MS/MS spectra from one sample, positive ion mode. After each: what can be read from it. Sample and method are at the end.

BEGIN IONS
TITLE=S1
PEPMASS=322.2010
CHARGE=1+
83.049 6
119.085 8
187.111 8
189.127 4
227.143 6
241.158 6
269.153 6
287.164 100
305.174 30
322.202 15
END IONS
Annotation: Level 3: related to the [M+NH4]+ ion of Psilostachyin B, C=C1C(=O)OC2C1CCC(C)=C1CCC(=O)OC12C, with +C3H6 (+42.0470 Da). Formula C18H24O4, [M+NH4]+. The link is tentative. tR 8.4 min.
Annotated peaks: 119.085: C9H11+; 187.111: C13H15O+; 189.127: C13H17O+; 227.143: C16H19O+ (loss of C2H9NO3); 241.158: C17H21O+ (loss of CH7NO3); 269.153: C18H21O2+ (loss of 2 H2O + NH3); 287.164: C18H23O3+ (loss of H2O + NH3); 305.174: C18H25O4+ (loss of NH3); 322.202: C18H28NO4+ precursor

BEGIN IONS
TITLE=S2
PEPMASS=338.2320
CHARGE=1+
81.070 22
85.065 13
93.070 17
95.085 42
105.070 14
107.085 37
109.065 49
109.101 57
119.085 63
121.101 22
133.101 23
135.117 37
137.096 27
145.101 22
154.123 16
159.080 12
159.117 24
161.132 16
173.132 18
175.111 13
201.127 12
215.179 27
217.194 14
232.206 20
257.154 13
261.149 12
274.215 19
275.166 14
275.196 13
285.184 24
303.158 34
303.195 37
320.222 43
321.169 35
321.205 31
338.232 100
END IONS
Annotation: Ion formula C19H32NO4+; adduct and structure open. Confidence 0.99. tR 8.5 min.
Annotated peaks: 81.070: C6H9+; 85.065: C5H9O+; 93.070: C7H9+; 95.085: C7H11+; 105.070: C8H9+; 107.085: C8H11+; 109.065: C7H9O+; 109.101: C8H13+; 119.085: C9H11+; 135.117: C10H15+; 137.096: C9H13O+; 154.123: C9H16NO+; 159.080: C11H11O+; 159.117: C12H15+; 161.132: C12H17+; 173.132: C13H17+; 175.111: C12H15O+; 215.179: C16H23+; 217.194: C16H25+; 232.206: C16H26N+; 257.154: C17H21O2+ (loss of C2H11NO2); 261.149: C16H21O3+ (loss of C3H11NO); 274.215: C18H28NO+ (loss of CH2O2 + H2O); 285.184: C19H25O2+ (loss of 2 H2O + NH3); 303.195: C19H27O3+ (loss of H2O + NH3); 320.222: C19H30NO3+ (loss of H2O); 321.205: C19H29O4+ (loss of NH3); 338.232: C19H32NO4+ precursor

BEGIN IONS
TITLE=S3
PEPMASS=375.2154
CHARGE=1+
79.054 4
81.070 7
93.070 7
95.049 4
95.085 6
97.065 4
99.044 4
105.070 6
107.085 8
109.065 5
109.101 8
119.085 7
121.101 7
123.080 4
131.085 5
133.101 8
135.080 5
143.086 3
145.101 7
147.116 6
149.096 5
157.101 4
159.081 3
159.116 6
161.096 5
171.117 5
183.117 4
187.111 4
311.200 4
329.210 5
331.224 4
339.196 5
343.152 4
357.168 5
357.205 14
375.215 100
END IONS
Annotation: Ion formula C22H31O5+; adduct and structure open. Confidence 0.91. tR 8.5 min.
Annotated peaks: 79.054: C6H7+; 81.070: C6H9+; 93.070: C7H9+; 95.049: C6H7O+; 95.085: C7H11+; 97.065: C6H9O+; 99.044: C5H7O2+; 105.070: C8H9+; 107.085: C8H11+; 109.065: C7H9O+; 109.101: C8H13+; 119.085: C9H11+; 123.080: C8H11O+; 131.085: C10H11+; 135.080: C9H11O+; 143.086: C11H11+; 147.116: C11H15+; 149.096: C10H13O+; 157.101: C12H13+; 159.081: C11H11O+; 159.116: C12H15+; 161.096: C11H13O+; 171.117: C13H15+; 183.117: C14H15+; 187.111: C13H15O+; 311.200: C21H27O2+ (loss of CH2O2 + H2O); 329.210: C21H29O3+ (loss of CH2O2); 339.196: C22H27O3+ (loss of 2 H2O); 357.205: C22H29O4+ (loss of H2O); 375.215: C22H31O5+ precursor

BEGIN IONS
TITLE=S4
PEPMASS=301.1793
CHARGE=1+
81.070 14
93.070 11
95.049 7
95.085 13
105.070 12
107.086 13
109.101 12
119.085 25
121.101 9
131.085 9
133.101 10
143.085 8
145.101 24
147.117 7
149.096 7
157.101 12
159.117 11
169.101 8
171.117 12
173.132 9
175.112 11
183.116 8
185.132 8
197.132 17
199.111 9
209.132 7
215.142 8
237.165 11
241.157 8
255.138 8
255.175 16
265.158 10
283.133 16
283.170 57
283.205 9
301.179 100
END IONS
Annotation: Ion formula C19H25O3+; adduct and structure open. Confidence 1.00. tR 8.5 min.
Annotated peaks: 81.070: C6H9+; 93.070: C7H9+; 95.049: C6H7O+; 95.085: C7H11+; 105.070: C8H9+; 107.086: C8H11+; 109.101: C8H13+; 119.085: C9H11+; 131.085: C10H11+; 143.085: C11H11+; 147.117: C11H15+; 149.096: C10H13O+; 157.101: C12H13+; 159.117: C12H15+; 169.101: C13H13+; 171.117: C13H15+; 173.132: C13H17+; 175.112: C12H15O+; 183.116: C14H15+; 185.132: C14H17+; 197.132: C15H17+; 199.111: C14H15O+; 209.132: C16H17+ (loss of C3H8O3); 215.142: C15H19O+ (loss of C4H6O2); 241.157: C17H21O+ (loss of C2H4O2); 255.138: C17H19O2+ (loss of C2H6O); 255.175: C18H23O+ (loss of CH2O2); 265.158: C19H21O+ (loss of 2 H2O); 283.170: C19H23O2+ (loss of H2O); 301.179: C19H25O3+ precursor

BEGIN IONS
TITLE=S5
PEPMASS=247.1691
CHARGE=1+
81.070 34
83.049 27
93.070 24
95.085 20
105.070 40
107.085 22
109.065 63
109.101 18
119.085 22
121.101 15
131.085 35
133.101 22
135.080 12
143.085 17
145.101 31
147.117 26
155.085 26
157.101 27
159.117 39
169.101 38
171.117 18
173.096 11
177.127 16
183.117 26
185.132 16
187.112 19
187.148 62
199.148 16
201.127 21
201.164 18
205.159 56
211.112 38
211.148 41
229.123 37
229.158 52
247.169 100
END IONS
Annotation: Ion formula C16H23O2+; adduct and structure open. Confidence 1.00. tR 8.5 min.
Annotated peaks: 81.070: C6H9+; 83.049: C5H7O+; 93.070: C7H9+; 95.085: C7H11+; 105.070: C8H9+; 107.085: C8H11+; 109.065: C7H9O+; 109.101: C8H13+; 119.085: C9H11+; 131.085: C10H11+; 135.080: C9H11O+; 143.085: C11H11+; 147.117: C11H15+; 157.101: C12H13+ (loss of C4H10O2); 159.117: C12H15+ (loss of C4H8O2); 169.101: C13H13+ (loss of C3H10O2); 171.117: C13H15+ (loss of C3H8O2); 173.096: C12H13O+ (loss of C4H10O); 177.127: C12H17O+ (loss of C4H6O); 183.117: C14H15+ (loss of C2H8O2); 185.132: C14H17+ (loss of C2H6O2); 187.112: C13H15O+ (loss of C3H8O); 187.148: C14H19+ (loss of C2H4O2); 199.148: C15H19+ (loss of CH4O2); 201.127: C14H17O+ (loss of C2H6O); 201.164: C15H21+ (loss of CH2O2); 205.159: C14H21O+ (loss of C2H2O); 211.148: C16H19+ (loss of 2 H2O); 229.158: C16H21O+ (loss of H2O); 247.169: C16H23O2+ precursor

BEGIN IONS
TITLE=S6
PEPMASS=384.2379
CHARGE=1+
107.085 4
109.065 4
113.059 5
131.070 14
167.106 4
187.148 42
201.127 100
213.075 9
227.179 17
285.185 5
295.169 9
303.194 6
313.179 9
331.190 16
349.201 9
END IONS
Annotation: Likely formula C20H30O6 ([M+NH4]+, ion C20H34NO6+). Confidence 0.97. tR 8.6 min.
Annotated peaks: 107.085: C8H11+; 109.065: C7H9O+; 113.059: C6H9O2+; 131.070: C6H11O3+; 167.106: C10H15O2+; 187.148: C14H19+; 201.127: C14H17O+; 213.075: C10H13O5+; 227.179: C17H23+; 285.185: C19H25O2+ (loss of CH9NO4); 295.169: C20H23O2+ (loss of H11NO4); 303.194: C19H27O3+ (loss of CH7NO3); 313.179: C20H25O3+ (loss of H9NO3); 331.190: C20H27O4+ (loss of 2 H2O + NH3); 349.201: C20H29O5+ (loss of H2O + NH3)

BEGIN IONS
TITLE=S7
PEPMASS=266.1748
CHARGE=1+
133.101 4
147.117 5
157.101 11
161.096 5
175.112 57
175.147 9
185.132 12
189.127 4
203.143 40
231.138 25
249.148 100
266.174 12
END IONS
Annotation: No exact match. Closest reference: Ambrosic acid, C=C(C(=O)O)C1CC2(C)C(=O)CCC23OC1CC3C ([M+NH4]+ 282.1700), shifted by -15.9949 (-O). So [M+NH4]+ of C15H20O3. The scaffold is a hypothesis. tR 8.7 min.
Annotated peaks: 147.117: C11H15+; 157.101: C12H13+; 161.096: C11H13O+; 175.112: C12H15O+ (loss of C3H9NO2); 175.147: C13H19+ (loss of C2H5NO3); 185.132: C14H17+ (loss of CH7NO3); 203.143: C14H19O+ (loss of CH5NO2); 231.138: C15H19O2+ (loss of H2O + NH3); 249.148: C15H21O3+ (loss of NH3); 266.174: C15H24NO3+ precursor

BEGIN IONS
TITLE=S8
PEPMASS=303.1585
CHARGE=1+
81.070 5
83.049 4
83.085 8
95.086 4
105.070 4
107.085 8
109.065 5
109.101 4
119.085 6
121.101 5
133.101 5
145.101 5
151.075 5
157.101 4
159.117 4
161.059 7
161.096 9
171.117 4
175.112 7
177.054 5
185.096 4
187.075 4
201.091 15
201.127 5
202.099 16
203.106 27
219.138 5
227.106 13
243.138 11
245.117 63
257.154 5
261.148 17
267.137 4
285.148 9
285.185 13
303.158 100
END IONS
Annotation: Ion formula C18H23O4+; adduct and structure open. Confidence 1.00. tR 8.7 min.
Annotated peaks: 81.070: C6H9+; 83.049: C5H7O+; 83.085: C6H11+; 95.086: C7H11+; 105.070: C8H9+; 107.085: C8H11+; 109.065: C7H9O+; 109.101: C8H13+; 119.085: C9H11+; 151.075: C9H11O2+; 157.101: C12H13+; 159.117: C12H15+; 161.059: C10H9O2+; 161.096: C11H13O+; 171.117: C13H15+; 175.112: C12H15O+; 177.054: C10H9O3+; 185.096: C13H13O+; 187.075: C12H11O2+; 201.091: C13H13O2+; 201.127: C14H17O+; 202.099: C13H14O2+•; 203.106: C13H15O2+; 219.138: C14H19O2+ (loss of C4H4O2); 227.106: C15H15O2+ (loss of C3H8O2); 243.138: C16H19O2+ (loss of C2H4O2); 245.117: C15H17O3+ (loss of C3H6O); 257.154: C17H21O2+ (loss of CH2O2); 261.148: C16H21O3+ (loss of C2H2O); 267.137: C18H19O2+ (loss of 2 H2O); 285.148: C18H21O3+ (loss of H2O); 303.158: C18H23O4+ precursor

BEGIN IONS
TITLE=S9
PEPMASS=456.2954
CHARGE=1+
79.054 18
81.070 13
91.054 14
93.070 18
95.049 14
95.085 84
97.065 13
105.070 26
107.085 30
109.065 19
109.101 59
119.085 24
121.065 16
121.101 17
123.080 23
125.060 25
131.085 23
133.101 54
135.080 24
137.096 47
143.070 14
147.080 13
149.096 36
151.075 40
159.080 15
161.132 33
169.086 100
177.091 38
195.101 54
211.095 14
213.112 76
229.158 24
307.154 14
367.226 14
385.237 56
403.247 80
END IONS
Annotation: Likely formula C24H38O7 ([M+NH4]+, ion C24H42NO7+). Confidence 0.98. tR 8.7 min.
Annotated peaks: 79.054: C6H7+; 81.070: C6H9+; 91.054: C7H7+; 93.070: C7H9+; 95.049: C6H7O+; 95.085: C7H11+; 97.065: C6H9O+; 105.070: C8H9+; 107.085: C8H11+; 109.065: C7H9O+; 109.101: C8H13+; 119.085: C9H11+; 121.065: C8H9O+; 123.080: C8H11O+; 125.060: C7H9O2+; 131.085: C10H11+; 135.080: C9H11O+; 137.096: C9H13O+; 143.070: C7H11O3+; 147.080: C10H11O+; 149.096: C10H13O+; 151.075: C9H11O2+; 159.080: C11H11O+; 161.132: C12H17+; 169.086: C9H13O3+; 177.091: C11H13O2+; 195.101: C11H15O3+; 211.095: C11H15O4+; 213.112: C11H17O4+; 229.158: C16H21O+; 367.226: C24H31O3+ (loss of H11NO4); 385.237: C24H33O4+ (loss of H9NO3); 403.247: C24H35O5+ (loss of 2 H2O + NH3)

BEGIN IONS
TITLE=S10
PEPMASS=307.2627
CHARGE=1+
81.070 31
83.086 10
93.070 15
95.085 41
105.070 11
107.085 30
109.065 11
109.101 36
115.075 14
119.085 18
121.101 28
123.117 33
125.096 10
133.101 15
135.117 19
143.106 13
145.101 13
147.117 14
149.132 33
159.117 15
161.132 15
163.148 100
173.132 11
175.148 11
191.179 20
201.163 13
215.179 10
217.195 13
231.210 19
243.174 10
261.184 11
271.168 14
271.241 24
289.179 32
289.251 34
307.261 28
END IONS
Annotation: Ion formula C20H35O2+; adduct and structure open. Confidence 1.00. tR 8.8 min.
Annotated peaks: 81.070: C6H9+; 83.086: C6H11+; 93.070: C7H9+; 95.085: C7H11+; 105.070: C8H9+; 107.085: C8H11+; 109.065: C7H9O+; 109.101: C8H13+; 115.075: C6H11O2+; 119.085: C9H11+; 123.117: C9H15+; 125.096: C8H13O+; 135.117: C10H15+; 143.106: C8H15O2+; 147.117: C11H15+; 149.132: C11H17+; 159.117: C12H15+; 161.132: C12H17+; 163.148: C12H19+; 175.148: C13H19+; 191.179: C14H23+; 217.195: C16H25+ (loss of C4H10O2); 231.210: C17H27+ (loss of C3H8O2); 271.241: C20H31+ (loss of 2 H2O); 289.251: C20H33O+ (loss of H2O); 307.261: C20H35O2+ precursor

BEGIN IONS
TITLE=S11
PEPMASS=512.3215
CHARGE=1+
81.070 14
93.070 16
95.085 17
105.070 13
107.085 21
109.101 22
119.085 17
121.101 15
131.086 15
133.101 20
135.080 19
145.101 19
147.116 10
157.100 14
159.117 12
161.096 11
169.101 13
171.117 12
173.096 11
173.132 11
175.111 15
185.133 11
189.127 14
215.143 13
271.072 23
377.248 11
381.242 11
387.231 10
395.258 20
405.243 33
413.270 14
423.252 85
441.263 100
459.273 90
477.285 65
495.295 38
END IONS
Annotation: Ion formula C27H46NO8+; adduct and structure open. Confidence 1.00. tR 8.9 min.
Annotated peaks: 81.070: C6H9+; 93.070: C7H9+; 95.085: C7H11+; 105.070: C8H9+; 107.085: C8H11+; 109.101: C8H13+; 119.085: C9H11+; 131.086: C10H11+; 135.080: C9H11O+; 147.116: C11H15+; 157.100: C12H13+; 159.117: C12H15+; 161.096: C11H13O+; 169.101: C13H13+; 171.117: C13H15+; 173.096: C12H13O+; 173.132: C13H17+; 175.111: C12H15O+; 185.133: C14H17+; 189.127: C13H17O+; 215.143: C15H19O+; 377.248: C26H33O2+; 381.242: C25H33O3+; 395.258: C26H35O3+; 423.252: C27H35O4+ (loss of H11NO4); 441.263: C27H37O5+ (loss of H9NO3); 459.273: C27H39O6+ (loss of 2 H2O + NH3); 477.285: C27H41O7+ (loss of H2O + NH3); 495.295: C27H43O8+ (loss of NH3)

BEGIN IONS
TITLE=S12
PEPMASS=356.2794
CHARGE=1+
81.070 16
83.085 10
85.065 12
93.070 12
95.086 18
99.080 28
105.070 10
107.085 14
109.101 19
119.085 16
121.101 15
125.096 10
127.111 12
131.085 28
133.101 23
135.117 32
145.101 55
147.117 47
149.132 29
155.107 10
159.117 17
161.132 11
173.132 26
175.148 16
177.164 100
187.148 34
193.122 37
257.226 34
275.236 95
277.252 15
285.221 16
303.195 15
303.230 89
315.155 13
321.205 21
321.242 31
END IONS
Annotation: Ion formula C20H38NO4+; adduct and structure open. Likely class: Prenol lipids. Confidence 1.00. tR 8.9 min.
Annotated peaks: 81.070: C6H9+; 83.085: C6H11+; 85.065: C5H9O+; 93.070: C7H9+; 95.086: C7H11+; 99.080: C6H11O+; 105.070: C8H9+; 107.085: C8H11+; 109.101: C8H13+; 119.085: C9H11+; 125.096: C8H13O+; 127.111: C8H15O+; 131.085: C10H11+; 135.117: C10H15+; 147.117: C11H15+; 149.132: C11H17+; 155.107: C9H15O2+; 159.117: C12H15+; 161.132: C12H17+; 173.132: C13H17+; 175.148: C13H19+; 177.164: C13H21+; 187.148: C14H19+; 193.122: C12H17O2+; 257.226: C19H29+ (loss of CH9NO4); 275.236: C19H31O+ (loss of CH7NO3); 277.252: C19H33O+ (loss of CH5NO3); 285.221: C20H29O+ (loss of H9NO3); 303.230: C20H31O2+ (loss of 2 H2O + NH3); 321.242: C20H33O3+ (loss of H2O + NH3)
